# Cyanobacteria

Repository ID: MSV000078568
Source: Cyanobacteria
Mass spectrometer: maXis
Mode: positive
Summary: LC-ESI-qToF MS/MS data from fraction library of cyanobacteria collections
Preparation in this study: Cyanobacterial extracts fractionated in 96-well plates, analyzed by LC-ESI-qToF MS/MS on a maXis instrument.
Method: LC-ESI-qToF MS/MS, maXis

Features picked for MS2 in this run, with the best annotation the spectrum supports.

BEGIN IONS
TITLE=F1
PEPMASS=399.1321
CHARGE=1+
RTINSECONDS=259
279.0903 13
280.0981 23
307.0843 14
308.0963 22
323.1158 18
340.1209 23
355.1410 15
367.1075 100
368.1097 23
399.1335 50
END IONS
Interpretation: C24H19N2O4+; most likely C24H18N2O4 as [M+H]+. No structure assigned. Estimated probability 0.96.
Peak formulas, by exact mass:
m/z 279.0903 C20H11N2+
m/z 280.0981 C17H14NO3+
m/z 307.0843 C21H11N2O+ loss of C3H8O3
m/z 323.1158 C22H15N2O+ loss of C2H4O3
m/z 355.1410 C23H19N2O2+ loss of CO2
m/z 367.1075 C23H15N2O3+ loss of CH4O
m/z 399.1335 C24H19N2O4+ precursor

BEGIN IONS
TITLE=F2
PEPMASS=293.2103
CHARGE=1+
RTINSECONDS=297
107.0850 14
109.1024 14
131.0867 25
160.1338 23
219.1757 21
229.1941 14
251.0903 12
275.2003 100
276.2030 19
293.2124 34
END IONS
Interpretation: Ion formula C18H29O3+; adduct and structure open. Estimated probability 0.96.
Peak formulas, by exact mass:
m/z 107.0850 C8H11+
m/z 109.1024 C8H13+
m/z 131.0867 C10H11+
m/z 219.1757 C15H23O+ loss of C3H6O2
m/z 229.1941 C17H25+ loss of CH2O2 + H2O
m/z 275.2003 C18H27O2+ loss of H2O
m/z 293.2124 C18H29O3+ precursor

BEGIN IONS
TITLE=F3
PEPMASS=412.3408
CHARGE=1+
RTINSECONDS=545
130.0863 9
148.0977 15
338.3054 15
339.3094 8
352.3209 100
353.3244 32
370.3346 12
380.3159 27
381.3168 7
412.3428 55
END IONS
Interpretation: Ion formula C24H46NO4+; adduct and structure open. Estimated probability 0.90.
Peak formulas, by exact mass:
m/z 130.0863 C6H12NO2+
m/z 148.0977 C6H14NO3+
m/z 338.3054 C21H40NO2+ loss of C3H6O2
m/z 352.3209 C22H42NO2+ loss of C2H4O2
m/z 370.3346 C22H44NO3+ loss of C2H2O
m/z 380.3159 C23H42NO3+ loss of CH4O
m/z 412.3428 C24H46NO4+ precursor

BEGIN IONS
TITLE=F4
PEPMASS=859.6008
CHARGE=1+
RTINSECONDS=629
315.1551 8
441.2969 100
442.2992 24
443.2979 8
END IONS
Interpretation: Ion formula C52H84NaO8+; adduct and structure open. Class: Benzene and substituted derivatives. Estimated probability 0.99.
Peak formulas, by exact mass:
m/z 315.1551 C17H24NaO4+

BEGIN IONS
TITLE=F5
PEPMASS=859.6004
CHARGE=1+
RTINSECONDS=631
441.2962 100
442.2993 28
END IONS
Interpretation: Ion formula C52H84NaO8+; adduct and structure open. Estimated probability 0.98.

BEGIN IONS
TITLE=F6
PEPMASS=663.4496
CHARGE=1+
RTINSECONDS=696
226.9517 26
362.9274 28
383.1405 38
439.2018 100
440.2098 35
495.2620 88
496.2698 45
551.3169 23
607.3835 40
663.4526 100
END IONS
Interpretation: Ion formula C42H64O4P+; adduct and structure open. Estimated probability 0.92.
Peak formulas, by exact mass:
m/z 383.1405 C22H24O4P+
m/z 439.2018 C26H32O4P+
m/z 495.2620 C30H40O4P+
m/z 607.3835 C38H56O4P+ loss of C4H8
m/z 663.4526 C42H64O4P+ precursor
Structure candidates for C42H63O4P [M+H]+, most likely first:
Tris(2,4-di-tert-butylphenyl)phosphate, CC(C)(C)c1ccc(OP(=O)(Oc2ccc(C(C)(C)C)cc2C(C)(C)C)Oc2ccc(C(C)(C)C)cc2C(C)(C)C)c(C(C)(C)C)c1 (13%)
other (87%)
